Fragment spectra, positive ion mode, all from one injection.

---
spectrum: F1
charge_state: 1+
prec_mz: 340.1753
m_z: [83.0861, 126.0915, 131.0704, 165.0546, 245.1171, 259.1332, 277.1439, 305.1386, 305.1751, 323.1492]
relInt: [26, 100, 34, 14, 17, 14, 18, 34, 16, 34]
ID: Fragments: 323.1492 C17H23O6+, 305.1386 C17H21O5+, 131.0704 C6H11O3+, 83.0861 C6H11+. Ion formula C17H26NO6+; adduct and structure open. (p = 1.00). Retention time: 384 s.

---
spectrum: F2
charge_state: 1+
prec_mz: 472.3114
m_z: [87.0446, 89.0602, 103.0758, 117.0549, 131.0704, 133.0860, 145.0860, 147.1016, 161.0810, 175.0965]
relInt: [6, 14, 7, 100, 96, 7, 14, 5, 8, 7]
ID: Main product ions: 161.0810 C7H13O4+, 145.0860 C7H13O3+, 133.0860 C6H13O3+, 131.0704 C6H11O3+, 117.0549 C5H9O3+, 89.0602 C4H9O2+. Likely formula C21H42O10 ([M+NH4]+, ion C21H46NO10+). Likely class: Carboxylic acids and derivatives. (p = 0.97). Retention time: 384 s.
Possible structures for C21H42O10 [M+NH4]+ (probability): COC(=O)CCOCCOCCOCCOCCOCCOCCOCCOC(C)C, p=0.25 | CCOCCOCCOCCOCCOCCOCCOCCOCCC(=O)OCC, p=0.12 | CCCOCCOCCOCCOCCOCCOCCOCCOCCC(=O)OC, p=0.03 | not listed, p=0.60

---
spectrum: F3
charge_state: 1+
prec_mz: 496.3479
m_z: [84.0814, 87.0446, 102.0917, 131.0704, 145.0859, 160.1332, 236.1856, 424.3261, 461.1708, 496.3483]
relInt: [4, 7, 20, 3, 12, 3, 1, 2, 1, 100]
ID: Precursor ion composition C24H50NO9+; no structure assigned. Retention time: 386 s.

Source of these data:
Source given for the study: environmental samples
Mass spectrometer: Q Exactive
Preparation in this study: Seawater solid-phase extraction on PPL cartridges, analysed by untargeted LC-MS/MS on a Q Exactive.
Extract: PPL solid-phase extraction
Material: coastal sea water DOM
Title: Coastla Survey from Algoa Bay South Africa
